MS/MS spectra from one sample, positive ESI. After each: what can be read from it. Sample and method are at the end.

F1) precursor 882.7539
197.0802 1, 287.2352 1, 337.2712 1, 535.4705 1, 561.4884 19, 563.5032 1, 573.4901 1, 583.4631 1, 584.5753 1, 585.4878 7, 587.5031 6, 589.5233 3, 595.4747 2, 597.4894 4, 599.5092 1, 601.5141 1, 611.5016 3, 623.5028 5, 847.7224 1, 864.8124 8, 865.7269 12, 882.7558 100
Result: Lipid: TG 53:6 (C56H96O6, [M+NH4]+). Eluted at 598 s.
Fragment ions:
882.7558 precursor
865.7269 C56H97O6+
847.7224 C56H95O5+
623.5028 C41H67O4+
611.5016 C40H67O4+
597.4894 C39H65O4+
595.4747 C39H63O4+
589.5233 C41H67NO+•
587.5031 C38H67O4+
585.4878 C38H65O4+
584.5753 C40H74NO+
573.4901 C37H65O4+
563.5032 C36H67O4+
561.4884 C36H65O4+
535.4705 C34H63O4+
287.2352 C20H31O+
197.0802 C10H13O4+

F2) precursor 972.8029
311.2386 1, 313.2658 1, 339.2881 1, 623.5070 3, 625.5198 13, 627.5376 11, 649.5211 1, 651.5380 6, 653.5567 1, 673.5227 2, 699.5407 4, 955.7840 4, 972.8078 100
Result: The ion is C63H106NO6+. Likely class: Glycerolipids. Estimated probability 0.99. Eluted at 611 s.
Fragment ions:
972.8078 precursor
699.5407 C43H73NO6+•
673.5227 C45H69O4+
649.5211 C43H69O4+
625.5198 C41H69O4+
339.2881 C21H39O3+
311.2386 C22H31O+

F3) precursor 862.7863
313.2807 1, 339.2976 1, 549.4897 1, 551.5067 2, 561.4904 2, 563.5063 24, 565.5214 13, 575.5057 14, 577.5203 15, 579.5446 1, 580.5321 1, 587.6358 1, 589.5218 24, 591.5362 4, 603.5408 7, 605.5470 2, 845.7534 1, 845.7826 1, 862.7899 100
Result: The ion is C54H104NO6+. Estimated probability 1.00. Eluted at 630 s.
Fragment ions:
862.7899 precursor
591.5362 C38H71O4+
589.5218 C38H69O4+
577.5203 C37H69O4+
575.5057 C37H67O4+
565.5214 C36H69O4+
563.5063 C36H67O4+
561.4904 C36H65O4+
551.5067 C35H67O4+
549.4897 C35H65O4+

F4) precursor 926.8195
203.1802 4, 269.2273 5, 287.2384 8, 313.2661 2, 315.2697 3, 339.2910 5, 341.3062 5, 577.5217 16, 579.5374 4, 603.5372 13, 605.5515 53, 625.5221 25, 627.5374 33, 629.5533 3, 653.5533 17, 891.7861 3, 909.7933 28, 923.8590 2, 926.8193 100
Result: The ion is C59H108NO6+. Estimated probability 0.99. Eluted at 631 s.
Fragment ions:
926.8193 precursor
909.7933 C59H105O6+
653.5533 C43H73O4+
629.5533 C41H73O4+
627.5374 C41H71O4+
625.5221 C41H69O4+
605.5515 C39H73O4+
603.5372 C39H71O4+
341.3062 C21H41O3+
339.2910 C21H39O3+
315.2697 C22H35O+
287.2384 C20H31O+
269.2273 C20H29+
203.1802 C15H23+

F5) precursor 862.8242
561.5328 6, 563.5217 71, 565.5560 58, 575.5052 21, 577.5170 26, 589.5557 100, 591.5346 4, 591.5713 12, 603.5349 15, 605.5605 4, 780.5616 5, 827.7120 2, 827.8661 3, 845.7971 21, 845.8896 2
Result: Tentative composition C55H108NO5+. Eluted at 660 s.
Fragment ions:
845.7971 C55H105O5+
591.5713 C39H75O3+
589.5557 C39H73O3+
577.5170 C37H69O4+
565.5560 C37H73O3+

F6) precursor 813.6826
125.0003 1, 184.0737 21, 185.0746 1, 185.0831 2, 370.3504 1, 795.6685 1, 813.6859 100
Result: [M+H]+ of SM 42:2;O2, C47H93N2O6P (rule-based lipid annotation). Eluted at 679 s.
Fragment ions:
813.6859 precursor
184.0737 C5H15NO4P+
125.0003 C2H6O4P+

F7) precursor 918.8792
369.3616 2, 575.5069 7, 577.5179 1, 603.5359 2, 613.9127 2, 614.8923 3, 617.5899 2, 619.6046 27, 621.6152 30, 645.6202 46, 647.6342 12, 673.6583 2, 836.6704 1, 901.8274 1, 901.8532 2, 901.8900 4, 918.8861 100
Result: Tentative composition C59H116NO5+. Eluted at 686 s.
Fragment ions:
918.8861 precursor
901.8532 C59H113O5+
647.6342 C43H83O3+
645.6202 C43H81O3+
621.6152 C41H81O3+
619.6046 C41H79O3+
617.5899 C41H77O3+

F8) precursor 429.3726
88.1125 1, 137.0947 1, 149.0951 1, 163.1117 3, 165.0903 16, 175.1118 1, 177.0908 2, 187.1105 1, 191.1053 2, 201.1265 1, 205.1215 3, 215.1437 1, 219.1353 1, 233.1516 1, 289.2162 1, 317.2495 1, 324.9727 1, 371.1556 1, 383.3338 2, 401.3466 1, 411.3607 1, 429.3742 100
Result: The ion is C29H49O2+. Estimated probability 0.99. Eluted at 696 s.
Fragment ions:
429.3742 precursor
411.3607 C29H47O+
317.2495 C21H33O2+
205.1215 C13H17O2+
201.1265 C14H17O+
177.0908 C11H13O2+
175.1118 C12H15O+
165.0903 C10H13O2+
163.1117 C11H15O+
Chance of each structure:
Cc1c(C)c2c(c(C)c1O)C=CC(C)(CCCC(C)CCCC(C)CCCC(C)C)O2 as [M+H]+, p=0.12
Tocopherylquinone, CC1=C(C)C(=O)C(CCC(C)(O)CCCC(C)CCCC(C)CCCC(C)C)=C(C)C1=O as [M+H-H2O]+, p=0.09
Cc1c(C)c2c(c(C)c1O)CCC(C)(CCCC(C)CCCC(C)CCCC(C)(C)O)O2 as [M+H-H2O]+, p=0.04
13-hydroxy-alpha-tocopherol, Cc1c(C)c2c(c(C)c1O)CCC(C)(CCCC(C)CCCC(C)CCCC(C)CO)O2 as [M+H-H2O]+, p=0.03
not listed, p=0.72

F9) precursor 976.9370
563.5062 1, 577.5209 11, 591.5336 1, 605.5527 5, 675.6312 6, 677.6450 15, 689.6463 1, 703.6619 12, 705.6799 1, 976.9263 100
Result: Likely formula C62H118O6 ([M+NH4]+, ion C62H122NO6+). Likely class: Glycerolipids. Estimated probability 1.00. Eluted at 699 s.
Fragment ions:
976.9263 precursor
705.6799 C46H89O4+
703.6619 C46H87O4+
689.6463 C45H85O4+
677.6450 C44H85O4+
675.6312 C44H83O4+
605.5527 C39H73O4+
591.5336 C38H71O4+
577.5209 C37H69O4+

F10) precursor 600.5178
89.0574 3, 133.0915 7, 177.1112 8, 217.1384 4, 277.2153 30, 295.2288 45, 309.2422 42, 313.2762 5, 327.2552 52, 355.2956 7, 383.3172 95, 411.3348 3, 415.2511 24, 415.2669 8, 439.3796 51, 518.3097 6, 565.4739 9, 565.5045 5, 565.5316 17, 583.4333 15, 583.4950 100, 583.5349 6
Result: Precursor ion composition C35H70NO6+; no structure assigned. Eluted at 713 s.
Fragment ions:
583.4950 C35H67O6+
439.3796 C27H51O4+
383.3172 C23H43O4+
309.2422 C19H33O3+
295.2288 C21H29N+•
277.2153 C18H29O2+

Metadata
Organism: Homo sapiens
Study design: Plasma from bariatric weight loss clinic patients with different glycemic status (normoglycemic, pre-diabetic, diabetic) and with or without neuropathy was profiled by untargeted metabolomics. The design allows comparing glycemic groups and neuropathy status.
Material: plasma
Neuropathy: present
Clinical group: diabetic
Method: reversed-phase LC-MS positive mode QTOF
Title: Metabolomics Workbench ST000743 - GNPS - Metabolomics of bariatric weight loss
